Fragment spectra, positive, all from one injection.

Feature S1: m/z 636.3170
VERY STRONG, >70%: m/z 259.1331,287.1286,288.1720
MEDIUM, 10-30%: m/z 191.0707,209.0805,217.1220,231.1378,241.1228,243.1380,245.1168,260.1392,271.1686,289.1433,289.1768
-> Unknown. Retention 416 s.

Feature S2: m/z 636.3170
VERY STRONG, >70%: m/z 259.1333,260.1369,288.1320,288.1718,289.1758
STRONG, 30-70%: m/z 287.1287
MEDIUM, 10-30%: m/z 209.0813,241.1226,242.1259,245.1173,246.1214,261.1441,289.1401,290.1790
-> Unassigned. Retention 417 s.

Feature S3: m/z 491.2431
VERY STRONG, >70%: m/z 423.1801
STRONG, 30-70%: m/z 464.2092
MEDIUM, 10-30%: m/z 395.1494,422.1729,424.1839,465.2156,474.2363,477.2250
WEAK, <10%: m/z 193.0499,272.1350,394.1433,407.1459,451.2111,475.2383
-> No annotation. Retention 418 s.

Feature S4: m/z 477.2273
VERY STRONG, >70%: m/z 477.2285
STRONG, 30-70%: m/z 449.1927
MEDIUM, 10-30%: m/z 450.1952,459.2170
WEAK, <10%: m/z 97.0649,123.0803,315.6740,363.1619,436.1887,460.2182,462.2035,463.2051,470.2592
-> Not annotated. Retention 420 s.

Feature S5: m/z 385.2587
VERY STRONG, >70%: m/z 181.0499 [C9H9O4+]
STRONG, 30-70%: m/z 109.0650 [C7H9O+]
MEDIUM, 10-30%: m/z 137.0599 [C8H9O2+],153.0549 [C8H9O3+]
WEAK, <10%: m/z 57.0704,79.0545,110.0683,125.0601,171.0654 [C8H11O4+],182.0530,199.0603
-> Ion C21H37O6+, likely [M+H]+ of C21H36O6; structure open. (p = 0.97). Retention 423 s.
Structure candidates for C21H36O6 [M+H]+, most likely first: tributyl cyclohexane-1,2,3-tricarboxylate, CCCCOC(=O)C1CCCC(C(=O)OCCCC)C1C(=O)OCCCC (22%); tributyl cyclohexane-1,2,4-tricarboxylate, CCCCOC(=O)C1CCC(C(=O)OCCCC)C(C(=O)OCCCC)C1 (15%); tris(2-methylpropyl) cyclohexane-1,2,3-tricarboxylate, CC(C)COC(=O)C1CCCC(C(=O)OCC(C)C)C1C(=O)OCC(C)C (9%); tributyl cyclohexane-1,3,5-tricarboxylate, CCCCOC(=O)C1CC(C(=O)OCCCC)CC(C(=O)OCCCC)C1 (6%); tris(2-methylpropyl) cyclohexane-1,2,4-tricarboxylate, CC(C)COC(=O)C1CCC(C(=O)OCC(C)C)C(C(=O)OCC(C)C)C1 (6%); not listed (42%)

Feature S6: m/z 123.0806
VERY STRONG, >70%: m/z 123.0807
WEAK, <10%: m/z 67.0545 [C5H7+ loss of C3H4O],79.0546 [C6H7+ loss of C2H4O]
-> Ion formula C8H11O+; adduct and structure open. Possibly formed in the source. (p = 0.99). Retention 424 s.

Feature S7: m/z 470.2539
VERY STRONG, >70%: m/z 219.1382 [C14H19O2+]
STRONG, 30-70%: m/z 177.0915 [C11H13O2+]
MEDIUM, 10-30%: m/z 259.1332 [C16H19O3+]
WEAK, <10%: m/z 59.0524,110.0842,209.0810,220.1400,231.1388,241.1224 [C16H17O2+],261.1472,287.1281 [C17H19O4+],329.8913,383.2691,450.0293
-> Ion C27H36NO6+, likely [M+NH4]+ of C27H32O6; structure open. (p = 0.91). Retention 428 s.

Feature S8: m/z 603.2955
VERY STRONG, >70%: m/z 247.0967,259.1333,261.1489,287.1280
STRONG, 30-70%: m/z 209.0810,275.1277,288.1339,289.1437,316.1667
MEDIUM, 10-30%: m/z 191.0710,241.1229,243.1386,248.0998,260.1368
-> Unassigned. Retention 429 s.

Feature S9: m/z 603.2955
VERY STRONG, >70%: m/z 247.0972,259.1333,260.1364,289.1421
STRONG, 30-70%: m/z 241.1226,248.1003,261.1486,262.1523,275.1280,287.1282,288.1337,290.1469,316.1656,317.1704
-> Not annotated. Retention 430 s.

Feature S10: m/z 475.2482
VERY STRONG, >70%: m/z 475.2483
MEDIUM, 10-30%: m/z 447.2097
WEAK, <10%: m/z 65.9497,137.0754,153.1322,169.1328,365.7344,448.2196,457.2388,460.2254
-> Not annotated. Retention 435 s.

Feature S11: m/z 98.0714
VERY STRONG, >70%: m/z 98.0714 [precursor]
STRONG, 30-70%: m/z 57.0453 [C2H5N2+ loss of C2H3N],81.0450 [C4H5N2+ loss of NH3]
MEDIUM, 10-30%: m/z 54.0343 [C3H4N+ loss of CH4N2]
WEAK, <10%: m/z 56.0499 [C3H6N+ loss of CH2N2],70.0655,71.0609 [C3H7N2+ loss of HCN],80.0134
-> Ion formula C4H8N3+; adduct and structure open. (p = 1.00). Retention 452 s.

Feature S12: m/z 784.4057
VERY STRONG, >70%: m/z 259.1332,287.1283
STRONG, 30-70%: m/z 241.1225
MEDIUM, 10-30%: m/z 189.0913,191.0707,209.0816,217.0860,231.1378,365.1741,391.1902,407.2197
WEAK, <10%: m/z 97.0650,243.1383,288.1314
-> Unknown. Retention 455 s.

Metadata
Species: Homo sapiens
Instrument: Q Exactive
Material: tooth crown (enamel and dentin)
Treatment: peroxymonosulfate bleaching
Method: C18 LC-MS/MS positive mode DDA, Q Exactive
Title: phase 3 300 human teeth samples
Keywords: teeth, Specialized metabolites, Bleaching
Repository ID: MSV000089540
